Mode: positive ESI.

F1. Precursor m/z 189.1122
(55.055 12) "C4H7+"
(69.070 23) "C5H9+"
(83.086 26) "C6H11+"
(97.101 68) "C7H13+ (C2H4O4 lost)"
(107.086 17) "C8H11+ (CH6O4 lost)"
(111.080 14) "C7H11O+ (C2H6O3 lost)"
(125.060 31)
(125.096 100) "C8H13O+ (CH2O2 + H2O lost)"
(129.091 23)
(139.112 16)
(143.070 50)
(157.086 18)
(175.097 12)
(189.112 60) "C9H17O4+ precursor"
Assignment: Tentative: Azelaic acid (C9H16O4, [M+H]+), O=C(O)CCCCCCCC(=O)O, or a close isomer. Retention 15.4 min.

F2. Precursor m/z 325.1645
(191.107 63) "C12H15O2+"
(205.086 75) "C12H13O3+"
(219.102 72) "C13H15O3+"
(233.081 77)
(233.117 79) "C14H17O3+ (C3H8O3 lost)"
(247.097 65) "C14H15O4+ (C3H10O2 lost)"
(247.133 100) "C15H19O3+ (C2H6O3 lost)"
(265.107 87) "C14H17O5+ (C3H8O lost)"
(265.144 65) "C15H21O4+ (C2H4O2 lost)"
(275.128 76) "C16H19O4+ (CH6O2 lost)"
(293.102 69)
(293.138 99) "C16H21O5+ (CH4O lost)"
(307.154 96) "C17H23O5+ (H2O lost)"
(325.164 84) "C17H25O6+ precursor"
Assignment: Ion C17H25O6+, likely [M+H]+ of C17H24O6; structure open. Retention 15.5 min.

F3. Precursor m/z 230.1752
(107.086 7) "C8H11+"
(119.086 7) "C9H11+"
(125.096 5) "C8H13O+"
(135.080 7) "C9H11O+ (C3H13NO2 lost)"
(135.117 5) "C10H15+ (C2H9NO3 lost)"
(149.133 4)
(153.091 8) "C9H13O2+ (C3H11NO lost)"
(170.154 21) "C10H20NO+ (C2H4O2 lost)"
(177.128 14) "C12H17O+ (2 H2O + NH3 lost)"
(195.138 35) "C12H19O2+ (H2O + NH3 lost)"
(198.149 100) "C11H20NO2+ (CH4O lost)"
(213.149 17) "C12H21O3+ (NH3 lost)"
(216.112 4)
(230.175 20) "C12H24NO3+ precursor"
Assignment: Ion formula C12H24NO3+; adduct and structure open. Retention 15.5 min.

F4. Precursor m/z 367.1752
(201.091 59) "C13H13O2+"
(229.086 60)
(229.123 73) "C15H17O2+"
(243.138 62) "C16H19O2+"
(247.133 58) "C15H19O3+"
(261.113 63) "C15H17O4+"
(275.128 64) "C16H19O4+ (C3H8O3 lost)"
(289.107 72) "C16H17O5+ (C3H10O2 lost)"
(289.144 100) "C17H21O4+ (C2H6O3 lost)"
(307.118 67) "C16H19O6+ (C3H8O lost)"
(317.138 72) "C18H21O5+ (CH6O2 lost)"
(335.148 80)
(349.164 85) "C19H25O6+ (H2O lost)"
(367.174 86) "C19H27O7+ precursor"
Assignment: Ion C19H27O7+, likely [M+H]+ of C19H26O7; structure open. Retention 15.3 min.

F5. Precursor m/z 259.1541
(111.044 25) "C6H7O2+"
(121.101 33) "C9H13+"
(135.117 17) "C10H15+"
(139.112 18) "C9H15O+"
(145.101 17) "C11H13+"
(149.096 15) "C10H13O+"
(153.127 13) "C10H17O+"
(163.112 56) "C11H15O+ (C2H8O4 lost)"
(181.122 60) "C11H17O2+ (C2H6O3 lost)"
(185.117 12) "C10H17O3+ (C3H6O2 lost)"
(191.107 53) "C12H15O2+ (CH8O3 lost)"
(209.117 31) "C12H17O3+ (CH6O2 lost)"
(227.128 74) "C12H19O4+ (CH4O lost)"
(245.139 100) "C12H21O5+ (CH2 lost)"
Assignment: Ion C13H23O5+, likely [M+H]+ of C13H22O5; structure open. Retention 15.5 min.

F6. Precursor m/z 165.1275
(91.054 4) "C7H7+ (C4H10O lost)"
(93.070 4) "C7H9+ (C4H8O lost)"
(95.049 31) "C6H7O+ (C5H10 lost)"
(105.070 8) "C8H9+ (C3H8O lost)"
(107.086 6) "C8H11+ (C3H6O lost)"
(109.065 13) "C7H9O+ (C4H8 lost)"
(109.101 9) "C8H13+ (C3H4O lost)"
(119.086 15) "C9H11+ (C2H6O lost)"
(121.101 4) "C9H13+ (C2H4O lost)"
(123.080 4) "C8H11O+ (C3H6 lost)"
(137.096 17) "C9H13O+ (C2H4 lost)"
(147.081 8)
(147.117 8) "C11H15+ (H2O lost)"
(165.128 100) "C11H17O+ precursor"
Assignment: Ion formula C11H17O+; adduct and structure open. Retention 15.5 min.

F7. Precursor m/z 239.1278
(101.060 8)
(119.086 5) "C9H11+"
(123.044 9) "C7H7O2+"
(123.081 7) "C8H11O+"
(133.101 6) "C10H13+"
(151.076 5) "C9H11O2+ (C4H8O2 lost)"
(161.096 16) "C11H13O+ (C2H6O3 lost)"
(165.091 6) "C10H13O2+ (C3H6O2 lost)"
(179.071 7) "C10H11O3+ (C3H8O lost)"
(179.107 34) "C11H15O2+ (C2H4O2 lost)"
(193.123 6) "C12H17O2+ (CH2O2 lost)"
(207.102 48) "C12H15O3+ (CH4O lost)"
(221.117 7) "C13H17O3+ (H2O lost)"
(239.128 100) "C13H19O4+ precursor"
Assignment: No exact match. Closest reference: Methyl jasmonate, CCC=CCC1C(=O)CCC1CC(=O)OC ([M+H]+ 225.1485), shifted by +13.9793 (+O -H2). Ion C13H19O4+, neutral C13H18O4. Treat the relationship as a lead only. Retention 15.3 min.

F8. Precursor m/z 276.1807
(121.101 12) "C9H13+"
(135.117 4) "C10H15+"
(139.112 10) "C9H15O+"
(145.101 3)
(149.096 4) "C10H13O+"
(163.112 12) "C11H15O+"
(181.123 11) "C11H17O2+ (C2H9NO3 lost)"
(185.118 6) "C10H17O3+ (C3H9NO2 lost)"
(191.107 6) "C12H15O2+ (CH11NO3 lost)"
(199.097 3)
(217.271 4)
(227.128 16) "C12H19O4+ (CH7NO lost)"
(245.139 100) "C12H21O5+ (CH5N lost)"
(259.154 15) "C13H23O5+ (NH3 lost)"
Assignment: Ion formula C13H26NO5+; adduct and structure open. Retention 15.5 min.

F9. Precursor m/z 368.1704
(139.039 2)
(220.097 6) "C12H14NO3+"
(262.108 100) "C14H16NO4+"
(276.124 1)
(294.134 35) "C15H20NO5+ (C3H6O2 lost)"
(304.118 8) "C16H18NO5+ (C2H8O2 lost)"
(336.144 10) "C17H22NO6+ (CH4O lost)"
(368.171 20) "C18H26NO7+ precursor"
Assignment: Ion formula C18H26NO7+; adduct and structure open. Retention 15.4 min.

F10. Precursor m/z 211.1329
(105.070 14) "C8H9+"
(109.065 17) "C7H9O+"
(109.101 13) "C8H13+"
(123.080 22) "C8H11O+ (C4H8O2 lost)"
(133.101 36) "C10H13+ (C2H6O3 lost)"
(137.060 18) "C8H9O2+ (C4H10O lost)"
(137.096 33) "C9H13O+ (C3H6O2 lost)"
(151.076 40) "C9H11O2+ (C3H8O lost)"
(151.112 86) "C10H15O+ (C2H4O2 lost)"
(161.096 25) "C11H13O+ (CH6O2 lost)"
(179.070 24)
(179.107 100) "C11H15O2+ (CH4O lost)"
(193.122 24) "C12H17O2+ (H2O lost)"
(211.133 50) "C12H19O3+ precursor"
Assignment: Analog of Methyl jasmonate (CCC=CCC1C(=O)CCC1CC(=O)OC); mass difference -14.0157, -CH2. Formula C12H18O3, [M+H]+. Most simply one CH2 fewer (demethylated form or lower homolog), position undetermined. The link is tentative. Retention 15.3 min.

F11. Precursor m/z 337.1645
(203.107 36) "C13H15O2+"
(217.086 43) "C13H13O3+"
(217.122 52) "C14H17O2+"
(231.102 47) "C14H15O3+"
(231.138 43) "C15H19O2+"
(245.118 49) "C15H17O3+ (C3H8O3 lost)"
(259.133 68) "C16H19O3+ (C2H6O3 lost)"
(277.107 42) "C15H17O5+ (C3H8O lost)"
(277.143 48) "C16H21O4+ (C2H4O2 lost)"
(287.128 43) "C17H19O4+ (CH6O2 lost)"
(291.159 40) "C17H23O4+ (CH2O2 lost)"
(305.137 58)
(319.154 69) "C18H23O5+ (H2O lost)"
(337.163 100) "C18H25O6+ precursor"
Assignment: Ion C18H25O6+, likely [M+H]+ of C18H24O6; structure open. Retention 15.4 min.

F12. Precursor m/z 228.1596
(107.086 13) "C8H11+"
(109.101 28) "C8H13+"
(122.105 9)
(123.117 12) "C9H15+"
(133.101 64) "C10H13+ (C2H9NO3 lost)"
(150.100 11)
(151.112 100) "C10H15O+ (C2H7NO2 lost)"
(168.138 32) "C10H18NO+ (C2H4O2 lost)"
(178.094 13)
(179.107 12) "C11H15O2+ (CH7NO lost)"
(183.138 34) "C11H19O2+ (CH3NO lost)"
(196.069 9)
(196.105 11)
(196.133 18) "C11H18NO2+ (CH4O lost)"
Assignment: Ion formula C12H22NO3+; adduct and structure open. Retention 15.5 min.

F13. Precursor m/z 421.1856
(283.133 59) "C18H19O3+"
(297.149 51) "C19H21O3+"
(311.128 46) "C19H19O4+"
(325.143 53) "C20H21O4+ (C2H8O4 lost)"
(329.138 49)
(343.117 50) "C19H19O6+ (C3H10O2 lost)"
(343.154 80) "C20H23O5+ (C2H6O3 lost)"
(357.169 44) "C21H25O5+ (CH2O2 + H2O lost)"
(361.128 52) "C19H21O7+ (C3H8O lost)"
(361.164 49) "C20H25O6+ (C2H4O2 lost)"
(371.148 55) "C21H23O6+ (CH6O2 lost)"
(389.160 62) "C21H25O7+ (CH4O lost)"
(403.175 85) "C22H27O7+ (H2O lost)"
(421.186 100) "C22H29O8+ precursor"
Assignment: Ion C22H29O8+, likely [M+H]+ of C22H28O8; structure open. Retention 15.3 min.

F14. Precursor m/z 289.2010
(57.070 15) "C4H9+"
(71.086 17) "C5H11+"
(85.101 14) "C6H13+"
(88.076 22)
(106.086 75)
(107.090 20)
(113.096 16) "C7H13O+"
(129.055 15) "C6H9O3+"
(155.107 18) "C9H15O2+"
(175.148 16) "C13H19+"
(193.159 69) "C13H21O+ (C2H8O4 lost)"
(221.154 100) "C14H21O2+ (CH8O3 lost)"
(229.123 15)
(239.164 48) "C14H23O3+ (CH6O2 lost)"
Assignment: Ion C15H29O5+, likely [M+H]+ of C15H28O5; structure open. Retention 15.6 min.

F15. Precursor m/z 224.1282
(119.086 3)
(136.084 3)
(147.080 3)
(149.024 2)
(150.027 4)
(164.071 17) "C9H10NO2+ (C3H8O lost)"
(164.079 3)
(164.107 100) "C10H14NO+ (C2H4O2 lost)"
(166.095 2)
(178.058 2)
(178.131 2)
(192.102 88) "C11H14NO2+ (CH4O lost)"
(206.117 7) "C12H16NO2+ (H2O lost)"
(224.128 87) "C12H18NO3+ precursor"
Assignment: Ion formula C12H18NO3+; adduct and structure open. Retention 15.5 min.

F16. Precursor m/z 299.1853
(109.101 63) "C8H13+"
(123.081 100) "C8H11O+"
(137.096 67) "C9H13O+"
(161.096 60) "C11H13O+"
(189.091 82)
(207.102 92)
(221.117 97) "C13H17O3+ (C3H10O2 lost)"
(239.107 60)
(239.128 57) "C13H19O4+ (C3H8O lost)"
(245.154 66) "C16H21O2+ (3 H2O lost)"
(249.112 68)
(253.180 58) "C15H25O3+ (CH2O2 lost)"
(267.123 85)
(281.175 85) "C16H25O4+ (H2O lost)"
Assignment: Ion formula C16H27O5+; adduct and structure open. Retention 15.5 min.

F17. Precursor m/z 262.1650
(93.070 2)
(107.085 1)
(119.085 1)
(129.055 2)
(135.081 16) "C9H11O+"
(139.076 5) "C8H11O2+"
(153.091 14) "C9H13O2+"
(163.075 3)
(167.107 4)
(181.086 100) "C10H13O3+ (C2H11NO2 lost)"
(199.097 13) "C10H15O4+ (C2H9NO lost)"
(213.112 52) "C11H17O4+ (CH7NO lost)"
(245.139 4)
Assignment: Ion formula C12H24NO5+; adduct and structure open. Retention 15.3 min.

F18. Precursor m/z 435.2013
(269.117 66) "C17H17O3+"
(283.133 59) "C18H19O3+"
(297.113 72)
(311.128 59)
(315.123 63) "C18H19O5+"
(329.139 64) "C19H21O5+"
(357.133 75) "C20H21O6+ (C3H10O2 lost)"
(357.169 69) "C21H25O5+ (C2H6O3 lost)"
(375.143 78) "C20H23O7+ (C3H8O lost)"
(385.164 61) "C22H25O6+ (CH6O2 lost)"
(403.139 79)
(417.154 79)
(417.190 100) "C23H29O7+ (H2O lost)"
(435.201 79) "C23H31O8+ precursor"
Assignment: Ion formula C23H31O8+; adduct and structure open. Retention 15.3 min.

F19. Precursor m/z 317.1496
(207.102 5) "C12H15O3+"
(211.112 5) "C15H15O+"
(212.107 5) "C14H14NO+"
(215.107 6) "C14H15O2+"
(229.122 6) "C15H17O2+ (C2H4N2O2 lost)"
(229.134 11) "C14H17N2O+ (C3H4O3 lost)"
(243.113 6) "C14H15N2O2+ (C3H6O2 lost)"
(243.138 5) "C16H19O2+ (CH2N2O2 lost)"
(257.129 100) "C15H17N2O2+ (C2H4O2 lost)"
(271.133 6)
(285.124 78) "C16H17N2O3+ (CH4O lost)"
(299.164 5)
(302.042 41)
(317.151 15) "C17H21N2O4+ precursor"
Assignment: Ion C17H21N2O4+, likely [M+H]+ of C17H20N2O4; structure open. Retention 15.3 min.
Structure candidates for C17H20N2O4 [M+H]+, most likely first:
- C=CC1=C(C)C(=CC2=C(C)C(CCC(=O)OC)C(=O)N2)NC1=O (in silico) 14%
- CCC1=C(C=C2NC(=O)C(C=CC(=O)OC)=C2C)NC(=O)C1C (in silico) 4%
- not listed 82%

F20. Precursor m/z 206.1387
(69.070 10) "C5H9+"
(97.065 5) "C6H9O+"
(111.081 39) "C7H11O+ (C2H9NO3 lost)"
(125.060 18) "C7H9O2+ (C2H11NO2 lost)"
(129.091 11) "C7H13O2+ (C2H7NO2 lost)"
(143.070 57) "C7H11O3+ (C2H9NO lost)"
(157.086 28) "C8H13O3+ (CH7NO lost)"
(175.097 100) "C8H15O4+ (CH5N lost)"
(189.112 11) "C9H17O4+ (NH3 lost)"
Assignment: Ion C9H20NO4+, likely [M+NH4]+ of C9H16O4; structure open. Retention 15.5 min.
Structure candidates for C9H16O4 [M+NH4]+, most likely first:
- Dimethyl pimelate, COC(=O)CCCCCC(=O)OC 7%
- Azelaic acid, O=C(O)CCCCCCCC(=O)O 4%
- dimethyl 2-butylpropanedioate, CCCCC(C(=O)OC)C(=O)OC 3%
- not listed 86%

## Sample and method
Listed for the study as a whole: Synechococcus, environmental samples
MS platform: Q Exactive HF
Preparation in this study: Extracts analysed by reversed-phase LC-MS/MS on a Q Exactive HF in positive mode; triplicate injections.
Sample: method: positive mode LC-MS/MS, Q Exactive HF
Study: DOM Interlab-LCMS 2021 - Lab24
Accession: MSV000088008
